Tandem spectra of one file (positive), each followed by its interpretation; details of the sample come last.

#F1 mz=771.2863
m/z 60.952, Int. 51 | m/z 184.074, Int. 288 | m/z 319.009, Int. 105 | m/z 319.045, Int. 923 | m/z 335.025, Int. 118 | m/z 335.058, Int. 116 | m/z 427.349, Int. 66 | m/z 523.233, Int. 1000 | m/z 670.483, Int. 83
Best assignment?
Unknown. Observed at 441 s.

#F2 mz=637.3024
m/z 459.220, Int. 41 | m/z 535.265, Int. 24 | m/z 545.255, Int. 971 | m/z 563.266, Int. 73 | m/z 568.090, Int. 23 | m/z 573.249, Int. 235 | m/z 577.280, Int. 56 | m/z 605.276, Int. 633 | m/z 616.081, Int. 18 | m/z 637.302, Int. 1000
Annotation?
C37H41N4O6+; most likely C37H40N4O6 as [M+H]+. No structure assigned. Likely class: Tetrapyrroles and derivatives. (p = 0.98). Observed at 445 s.
Possible structures for C37H40N4O6 [M+H]+ (probability): 0.13 C=Cc1c(C)c2cc3nc(c(CC(=O)OC)c4nc(cc5[nH]c(cc1[nH]2)c(C)c5CC)C(C)=C4C(=O)OC)C(=CCC(=O)OC)C3C; 0.03 C=Cc1c(C)c2cc3nc(c(CCC(=O)OC)c4nc(cc5[nH]c(cc1[nH]2)c(C)c5CC)C(C)=C4C(=O)OC)C(CCC(=O)O)=C3C; 0.84 other
Peak assignments: 545.255 = C34H33N4O3+; 563.266 = C34H35N4O4+; 573.249 = C35H33N4O4+; 577.280 = C35H37N4O4+; 605.276 = C36H37N4O5+; 637.302 = C37H41N4O6+ precursor

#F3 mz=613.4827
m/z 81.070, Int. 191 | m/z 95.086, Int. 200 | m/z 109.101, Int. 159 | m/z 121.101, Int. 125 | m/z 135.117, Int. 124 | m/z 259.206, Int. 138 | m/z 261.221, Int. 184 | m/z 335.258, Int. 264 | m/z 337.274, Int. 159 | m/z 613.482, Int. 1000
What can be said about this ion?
Ion formula C39H65O5+; adduct and structure open. Likely class: Glycerolipids. (p = 1.00). Observed at 444 s.
Peak assignments: 81.070 = C6H9+; 95.086 = C7H11+; 109.101 = C8H13+; 121.101 = C9H13+; 135.117 = C10H15+; 259.206 = C18H27O+; 261.221 = C18H29O+; 335.258 = C21H35O3+; 337.274 = C21H37O3+; 613.482 = C39H65O5+ precursor

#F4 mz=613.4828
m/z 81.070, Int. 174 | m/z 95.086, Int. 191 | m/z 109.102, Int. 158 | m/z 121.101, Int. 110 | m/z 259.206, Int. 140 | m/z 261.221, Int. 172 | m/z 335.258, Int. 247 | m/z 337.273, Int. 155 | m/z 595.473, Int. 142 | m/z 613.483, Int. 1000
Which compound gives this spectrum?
Ion formula C39H65O5+; adduct and structure open. Likely class: Glycerolipids. (p = 1.00). Observed at 442 s.
Peak assignments: 81.070 = C6H9+; 95.086 = C7H11+; 109.102 = C8H13+; 121.101 = C9H13+; 259.206 = C18H27O+; 261.221 = C18H29O+; 335.258 = C21H35O3+; 337.273 = C21H37O3+; 595.473 = C39H63O4+; 613.483 = C39H65O5+ precursor

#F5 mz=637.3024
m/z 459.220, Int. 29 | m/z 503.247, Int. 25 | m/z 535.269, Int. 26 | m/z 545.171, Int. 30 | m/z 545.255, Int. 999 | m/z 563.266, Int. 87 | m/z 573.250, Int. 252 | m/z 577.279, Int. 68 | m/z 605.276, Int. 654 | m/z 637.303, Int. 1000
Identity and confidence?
C37H41N4O6+; most likely C37H40N4O6 as [M+H]+. No structure assigned. Likely class: Tetrapyrroles and derivatives. (p = 0.98). Observed at 444 s.
Possible structures for C37H40N4O6 [M+H]+ (probability): 0.13 C=Cc1c(C)c2cc3nc(c(CC(=O)OC)c4nc(cc5[nH]c(cc1[nH]2)c(C)c5CC)C(C)=C4C(=O)OC)C(=CCC(=O)OC)C3C; 0.03 C=Cc1c(C)c2cc3nc(c(CCC(=O)OC)c4nc(cc5[nH]c(cc1[nH]2)c(C)c5CC)C(C)=C4C(=O)OC)C(CCC(=O)O)=C3C; 0.84 other
Peak assignments: 545.255 = C34H33N4O3+; 563.266 = C34H35N4O4+; 573.250 = C35H33N4O4+; 577.279 = C35H37N4O4+; 605.276 = C36H37N4O5+; 637.303 = C37H41N4O6+ precursor

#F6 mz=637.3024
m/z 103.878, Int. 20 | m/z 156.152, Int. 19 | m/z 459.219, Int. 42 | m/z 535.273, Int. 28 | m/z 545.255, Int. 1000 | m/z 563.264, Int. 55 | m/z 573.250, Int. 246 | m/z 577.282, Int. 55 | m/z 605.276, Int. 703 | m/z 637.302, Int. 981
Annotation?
C37H41N4O6+; most likely C37H40N4O6 as [M+H]+. No structure assigned. Likely class: Tetrapyrroles and derivatives. (p = 0.98). Observed at 441 s.
Possible structures for C37H40N4O6 [M+H]+ (probability): 0.13 C=Cc1c(C)c2cc3nc(c(CC(=O)OC)c4nc(cc5[nH]c(cc1[nH]2)c(C)c5CC)C(C)=C4C(=O)OC)C(=CCC(=O)OC)C3C; 0.03 C=Cc1c(C)c2cc3nc(c(CCC(=O)OC)c4nc(cc5[nH]c(cc1[nH]2)c(C)c5CC)C(C)=C4C(=O)OC)C(CCC(=O)O)=C3C; 0.84 other
Peak assignments: 545.255 = C34H33N4O3+; 563.264 = C34H35N4O4+; 573.250 = C35H33N4O4+; 577.282 = C35H37N4O4+; 605.276 = C36H37N4O5+; 637.302 = C37H41N4O6+ precursor

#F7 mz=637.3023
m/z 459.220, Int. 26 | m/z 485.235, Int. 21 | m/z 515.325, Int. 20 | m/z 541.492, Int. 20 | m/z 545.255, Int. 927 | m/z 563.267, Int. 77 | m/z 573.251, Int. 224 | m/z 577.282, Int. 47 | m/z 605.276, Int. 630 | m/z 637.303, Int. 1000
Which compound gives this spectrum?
C37H41N4O6+; most likely C37H40N4O6 as [M+H]+. No structure assigned. Likely class: Tetrapyrroles and derivatives. (p = 0.98). Observed at 442 s.
Possible structures for C37H40N4O6 [M+H]+ (probability): 0.13 C=Cc1c(C)c2cc3nc(c(CC(=O)OC)c4nc(cc5[nH]c(cc1[nH]2)c(C)c5CC)C(C)=C4C(=O)OC)C(=CCC(=O)OC)C3C; 0.03 C=Cc1c(C)c2cc3nc(c(CCC(=O)OC)c4nc(cc5[nH]c(cc1[nH]2)c(C)c5CC)C(C)=C4C(=O)OC)C(CCC(=O)O)=C3C; 0.84 other
Peak assignments: 545.255 = C34H33N4O3+; 563.267 = C34H35N4O4+; 573.251 = C35H33N4O4+; 577.282 = C35H37N4O4+; 605.276 = C36H37N4O5+; 637.303 = C37H41N4O6+ precursor

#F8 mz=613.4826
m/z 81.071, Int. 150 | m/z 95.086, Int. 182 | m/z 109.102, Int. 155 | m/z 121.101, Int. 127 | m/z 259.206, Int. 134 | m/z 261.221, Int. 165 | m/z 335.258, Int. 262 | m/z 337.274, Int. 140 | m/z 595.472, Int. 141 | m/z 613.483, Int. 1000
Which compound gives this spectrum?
Ion formula C39H65O5+; adduct and structure open. Likely class: Glycerolipids. (p = 1.00). Observed at 443 s.
Peak assignments: 81.071 = C6H9+; 95.086 = C7H11+; 109.102 = C8H13+; 121.101 = C9H13+; 259.206 = C18H27O+; 261.221 = C18H29O+; 335.258 = C21H35O3+; 337.274 = C21H37O3+; 595.472 = C39H63O4+; 613.483 = C39H65O5+ precursor

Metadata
Source: Chrysanthemum
Instrument: Orbitrap Fusion
Material: flower
Setting: botanical garden, adult live plants
Project: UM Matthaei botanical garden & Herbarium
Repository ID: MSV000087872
